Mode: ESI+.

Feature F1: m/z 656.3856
81.0701 <4> [C6H9+] / 87.0442 <4> / 89.0598 <28> [C4H9O2+] / 99.0442 <100> [C5H7O2+] / 99.0805 <6> [C6H11O+] / 133.0860 <11> [C6H13O3+] / 143.0704 <4> / 177.1123 <6> [C8H17O4+] / 347.2070 <6> [C17H31O7+] / 445.2435 <5>
Call: Likely formula C30H54O14 ([M+NH4]+, ion C30H58NO14+). Retention time: 8.5 min.

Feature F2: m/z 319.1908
95.0856 <6> [C7H11+] / 101.0598 <11> [C5H9O2+] / 107.0855 <8> [C8H11+] / 109.1012 <8> [C8H13+] / 129.0699 <100> [C10H9+] / 145.1014 <8> [C11H13+] / 153.0912 <6> [C9H13O2+] / 283.1697 <6> [C19H23O2+] / 301.1804 <15> [C19H25O3+] / 319.1907 <18> [C19H27O4+ precursor]
Call: The ion is C19H27O4+. Retention time: 8.5 min.

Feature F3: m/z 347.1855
107.0856 <30> [C8H11+] / 119.0857 <27> [C9H11+] / 133.1014 <23> [C10H13+] / 145.1014 <25> [C11H13+] / 283.1697 <25> [C19H23O2+] / 287.1645 <28> [C18H23O3+] / 301.1803 <30> [C19H25O3+] / 311.1647 <23> [C20H23O3+] / 329.1752 <66> [C20H25O4+] / 347.1853 <100> [C20H27O5+ precursor]
Call: The ion is C20H27O5+. Retention time: 8.5 min.

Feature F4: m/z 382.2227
101.0598 <15> [C5H9O2+] / 117.0911 <5> [C6H13O2+] / 129.0699 <100> [C10H9+] / 157.1014 <7> [C12H13+] / 175.0755 <25> [C11H11O2+] / 185.0962 <22> [C13H13O+] / 203.1068 <4> / 229.1226 <10> / 275.1280 <16> / 319.1905 <22> [C19H27O4+]
Call: Likely formula C20H28O6 ([M+NH4]+, ion C20H32NO6+). Retention time: 8.5 min.

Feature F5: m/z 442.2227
129.0699 <45> [C10H9+] / 143.0857 <64> [C11H11+] / 157.0649 <39> [C11H9O+] / 171.0805 <96> [C12H11O+] / 195.0806 <39> [C14H11O+] / 199.0755 <43> [C13H11O2+] / 225.0914 <42> [C15H13O2+] / 353.1540 <100> [C25H21O2+] / 371.1642 <60> [C25H23O3+] / 389.1746 <60> [C25H25O4+]
Call: Likely formula C25H28O6 ([M+NH4]+, ion C25H32NO6+). Retention time: 8.5 min.

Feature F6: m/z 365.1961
101.0598 <10> [C5H9O2+] / 117.0911 <4> [C6H13O2+] / 129.0699 <100> [C10H9+] / 157.1014 <12> [C12H13+] / 175.0756 <11> [C11H11O2+] / 185.0963 <11> [C13H13O+] / 203.1066 <2> / 229.1226 <3> / 257.1174 <3> / 275.1279 <3>
Call: Likely formula C20H28O6 ([M+H]+, ion C20H29O6+). Retention time: 8.5 min.

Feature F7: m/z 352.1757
101.0598 <7> [C5H9O2+] / 129.0700 <100> [C10H9+] / 157.1014 <48> [C12H13+] / 185.0963 <55> [C13H13O+] / 203.1068 <43> [C13H15O2+] / 271.1707 <4> / 289.1438 <18> [C17H21O4+] / 317.1750 <7> / 335.1484 <4> / 335.1859 <7>
Call: Likely formula C18H22O6 ([M+NH4]+, ion C18H26NO6+). Retention time: 8.5 min.

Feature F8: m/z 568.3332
81.0701 <6> [C6H9+] / 87.0442 <4> / 89.0599 <26> [C4H9O2+] / 99.0442 <100> [C5H7O2+] / 99.0805 <6> [C6H11O+] / 133.0861 <20> [C6H13O3+] / 143.0705 <4> / 177.1123 <3> / 313.1650 <10> / 391.2319 <3>
Call: Likely formula C26H46O12 ([M+NH4]+, ion C26H50NO12+). Retention time: 8.6 min.

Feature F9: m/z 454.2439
89.0599 <37> [C4H9O2+] / 117.0911 <96> [C6H13O2+] / 135.1017 <93> [C6H15O3+] / 211.1121 <37> [C15H15O+] / 239.1070 <100> [C16H15O2+] / 257.1176 <26> / 267.1019 <53> / 285.1126 <98> / 303.1236 <18> / 401.1942 <19>
Call: Likely formula C23H32O8 ([M+NH4]+, ion C23H36NO8+). Retention time: 8.6 min.

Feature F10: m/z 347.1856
89.0599 <16> / 101.0598 <10> [C5H9O2+] / 117.0911 <88> [C6H13O2+] / 129.0699 <47> [C10H9+] / 157.1014 <100> [C12H13+] / 183.0806 <15> [C13H11O+] / 185.0963 <55> [C13H13O+] / 195.0807 <15> / 257.1175 <72> [C16H17O3+] / 347.1851 <18> [C20H27O5+ precursor]
Call: The ion is C20H27O5+. Retention time: 8.6 min.

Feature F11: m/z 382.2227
101.0597 <9> [C5H9O2+] / 117.0910 <61> [C6H13O2+] / 129.0698 <100> [C10H9+] / 135.1015 <9> [C6H15O3+] / 157.1012 <18> [C12H13+] / 185.0961 <26> [C13H13O+] / 203.1066 <16> [C13H15O2+] / 257.1173 <23> / 275.1278 <17> / 319.1904 <11> [C19H27O4+]
Call: Likely formula C20H28O6 ([M+NH4]+, ion C20H32NO6+). Retention time: 8.6 min.

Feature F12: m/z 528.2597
171.0806 <74> [C12H11O+] / 197.0962 <56> [C14H13O+] / 225.0913 <33> [C15H13O2+] / 243.1019 <43> [C15H15O3+] / 393.1854 <50> [C28H25O2+] / 411.1958 <77> [C28H27O3+] / 421.1802 <48> / 429.2058 <31> [C28H29O4+] / 439.1908 <100> [C29H27O4+] / 457.2012 <56> [C29H29O5+]
Call: Likely formula C29H34O8 ([M+NH4]+, ion C29H38NO8+). Retention time: 8.6 min.

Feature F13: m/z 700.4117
81.0701 <4> / 87.0443 <4> [C4H7O2+] / 89.0599 <16> [C4H9O2+] / 99.0442 <100> [C5H7O2+] / 99.0805 <5> [C6H11O+] / 133.0861 <10> [C6H13O3+] / 143.0705 <3> / 143.1069 <3> / 187.1330 <3> / 357.1914 <4> [C18H29O7+]
Call: Likely formula C32H58O15 ([M+NH4]+, ion C32H62NO15+). Retention time: 8.6 min.

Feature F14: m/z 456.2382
143.0857 <19> [C11H11+] / 159.0808 <8> [C11H11O+] / 171.0806 <100> [C12H11O+] / 209.0964 <20> [C15H13O+] / 227.1071 <15> [C15H15O2+] / 339.1746 <9> [C25H23O+] / 349.1592 <10> / 367.1696 <25> [C26H23O2+] / 385.1801 <21> [C26H25O3+] / 403.1903 <13> [C26H27O4+]
Call: Likely formula C26H30O6 ([M+NH4]+, ion C26H34NO6+). Retention time: 8.7 min.

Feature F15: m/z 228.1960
81.0701 <30> [C6H9+] / 95.0856 <39> [C7H11+] / 105.0700 <8> [C8H9+] / 119.0856 <14> [C9H11+] / 133.1013 <15> [C10H13+] / 161.1327 <22> [C12H17+] / 179.1432 <9> [C12H19O+] / 196.1697 <28> [C12H22NO+] / 211.1695 <14> [C13H23O2+] / 228.1961 <100> [C13H26NO2+ precursor]
Call: The ion is C13H26NO2+. Retention time: 8.7 min.

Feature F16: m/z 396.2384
117.0911 <35> [C6H13O2+] / 135.1016 <39> [C6H15O3+] / 155.0856 <18> [C12H11+] / 157.1013 <56> [C12H13+] / 175.0754 <56> [C11H11O2+] / 181.1012 <35> [C14H13+] / 199.1118 <100> [C14H15O+] / 217.1225 <92> [C14H17O2+] / 227.1069 <18> / 289.1436 <96>
Call: Likely formula C21H30O6 ([M+NH4]+, ion C21H34NO6+). Retention time: 8.7 min.

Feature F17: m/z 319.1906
107.0856 <3> / 121.1013 <2> / 129.0700 <5> [C10H9+] / 141.0700 <24> [C11H9+] / 145.1013 <3> / 167.0857 <100> [C13H11+] / 185.0963 <16> [C13H13O+] / 229.1228 <4> [C15H17O2+] / 301.1800 <5> [C19H25O3+] / 319.1905 <6> [C19H27O4+ precursor]
Call: The ion is C19H27O4+. Retention time: 8.7 min.

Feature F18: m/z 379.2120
135.1017 <26> [C6H15O3+] / 155.0856 <30> [C12H11+] / 157.1014 <88> [C12H13+] / 171.1169 <26> [C13H15+] / 175.0755 <67> [C11H11O2+] / 181.1012 <44> [C14H13+] / 199.1120 <100> [C14H15O+] / 217.1227 <67> [C14H17O2+] / 227.1071 <26> / 289.1441 <55> [C17H21O4+]
Call: The ion is C21H31O6+. Retention time: 8.7 min.

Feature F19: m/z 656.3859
81.0701 <2> / 87.0442 <3> / 89.0598 <14> [C4H9O2+] / 99.0442 <100> [C5H7O2+] / 99.0806 <3> / 133.0861 <21> [C6H13O3+] / 143.0704 <4>
Call: Likely formula C30H54O14 ([M+NH4]+, ion C30H58NO14+). Retention time: 8.7 min.

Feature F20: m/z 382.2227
117.0911 <29> [C6H13O2+] / 129.0699 <46> [C10H9+] / 135.1016 <11> [C6H15O3+] / 157.1013 <16> [C12H13+] / 167.0857 <75> [C13H11+] / 185.0962 <100> [C13H13O+] / 203.1067 <21> [C13H15O2+] / 229.1226 <35> / 257.1174 <38> / 319.1906 <30> [C19H27O4+]
Call: Likely formula C20H28O6 ([M+NH4]+, ion C20H32NO6+). Retention time: 8.7 min.

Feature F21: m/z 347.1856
117.0911 <20> [C6H13O2+] / 129.0699 <10> [C10H9+] / 141.0700 <15> [C11H9+] / 157.1014 <24> [C12H13+] / 167.0857 <57> [C13H11+] / 183.0807 <11> [C13H11O+] / 185.0963 <100> [C13H13O+] / 195.0806 <11> / 257.1175 <40> [C16H17O3+] / 347.1851 <14> [C20H27O5+ precursor]
Call: The ion is C20H27O5+. Retention time: 8.7 min.

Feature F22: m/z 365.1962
101.0598 <7> [C5H9O2+] / 117.0911 <17> [C6H13O2+] / 129.0700 <100> [C10H9+] / 135.1017 <9> [C6H15O3+] / 157.1014 <27> [C12H13+] / 167.0857 <13> [C13H11+] / 175.0756 <7> [C11H11O2+] / 185.0963 <31> [C13H13O+] / 203.1068 <18> [C13H15O2+] / 257.1175 <6>
Call: The ion is C20H29O6+. Retention time: 8.7 min.

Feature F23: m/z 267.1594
95.0856 <18> [C7H11+] / 103.0391 <28> [C4H7O3+] / 107.0856 <25> [C8H11+] / 109.0650 <21> [C7H9O+] / 119.0857 <19> [C9H11+] / 165.1276 <100> [C11H17O+] / 193.0861 <30> [C11H13O3+] / 207.1383 <21> [C13H19O2+] / 249.1489 <67> [C15H21O3+] / 267.1597 <62> [C15H23O4+ precursor]
Call: The ion is C15H23O4+. Retention time: 8.7 min.

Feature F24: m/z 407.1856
129.0699 <20> [C10H9+] / 143.0857 <46> [C11H11+] / 157.1014 <17> [C12H13+] / 171.0807 <100> [C12H11O+] / 185.0965 <18> [C13H13O+] / 195.0807 <18> [C14H11O+] / 213.0914 <24> [C14H13O2+] / 231.1018 <19> [C14H15O3+] / 325.1584 <21> [C24H21O+] / 343.1694 <42> [C24H23O2+]
Call: The ion is C25H27O5+. Retention time: 8.8 min.

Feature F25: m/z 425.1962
99.0442 <100> [C5H7O2+] / 129.0701 <19> [C10H9+] / 143.0857 <40> [C11H11+] / 171.0806 <72> [C12H11O+] / 185.0962 <21> [C13H13O+] / 195.0808 <18> [C14H11O+] / 213.0913 <25> [C14H13O2+] / 231.1018 <14> [C14H15O3+] / 325.1584 <21> [C24H21O+] / 343.1694 <27> [C24H23O2+]
Call: The ion is C25H29O6+. Retention time: 8.8 min.

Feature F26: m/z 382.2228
117.0911 <68> [C6H13O2+] / 129.0700 <100> [C10H9+] / 135.1017 <24> [C6H15O3+] / 157.1014 <31> [C12H13+] / 167.0857 <19> [C13H11+] / 185.0963 <50> [C13H13O+] / 203.1068 <38> [C13H15O2+] / 257.1175 <23> / 275.1281 <21> / 319.1907 <20> [C19H27O4+]
Call: Likely formula C20H28O6 ([M+NH4]+, ion C20H32NO6+). Retention time: 8.8 min.

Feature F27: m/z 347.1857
95.0855 <23> [C7H11+] / 101.0598 <100> [C5H9O2+] / 107.0856 <27> [C8H11+] / 121.1013 <26> [C9H13+] / 157.1013 <25> [C12H13+] / 159.1169 <24> [C12H15+] / 283.2176 <34> / 315.2434 <88> / 329.1749 <37> [C20H25O4+] / 347.1853 <80> [C20H27O5+ precursor]
Call: The ion is C20H27O5+. Retention time: 8.8 min.

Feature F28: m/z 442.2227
129.0699 <48> [C10H9+] / 143.0857 <82> [C11H11+] / 171.0806 <100> [C12H11O+] / 195.0806 <52> [C14H11O+] / 213.0911 <62> [C14H13O2+] / 225.0913 <44> [C15H13O2+] / 343.1693 <38> [C24H23O2+] / 353.1540 <58> [C25H21O2+] / 371.1645 <43> [C25H23O3+] / 389.1750 <56> [C25H25O4+]
Call: The ion is C25H32NO6+. Retention time: 8.8 min.

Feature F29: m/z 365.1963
89.0598 <4> / 101.0598 <11> [C5H9O2+] / 117.0911 <29> [C6H13O2+] / 129.0699 <100> [C10H9+] / 157.1014 <22> [C12H13+] / 185.0962 <15> [C13H13O+] / 203.1068 <8> [C13H15O2+] / 229.1226 <4> [C15H17O2+] / 257.1175 <4> / 275.1281 <3>
Call: Likely formula C20H28O6 ([M+H]+, ion C20H29O6+). Retention time: 8.9 min.

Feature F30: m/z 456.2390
129.0699 <22> [C10H9+] / 143.0856 <76> [C11H11+] / 157.1013 <33> [C12H13+] / 171.0805 <100> [C12H11O+] / 171.1168 <25> [C13H15+] / 245.1174 <22> [C15H17O3+] / 339.1746 <31> [C25H23O+] / 357.1852 <49> [C25H25O2+] / 367.1695 <28> [C26H23O2+] / 385.1801 <28> [C26H25O3+]
Call: Likely formula C26H30O6 ([M+NH4]+, ion C26H34NO6+). Retention time: 8.9 min.

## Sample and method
Source given for the study: environmental samples
Mass spectrometer: Q Exactive
Study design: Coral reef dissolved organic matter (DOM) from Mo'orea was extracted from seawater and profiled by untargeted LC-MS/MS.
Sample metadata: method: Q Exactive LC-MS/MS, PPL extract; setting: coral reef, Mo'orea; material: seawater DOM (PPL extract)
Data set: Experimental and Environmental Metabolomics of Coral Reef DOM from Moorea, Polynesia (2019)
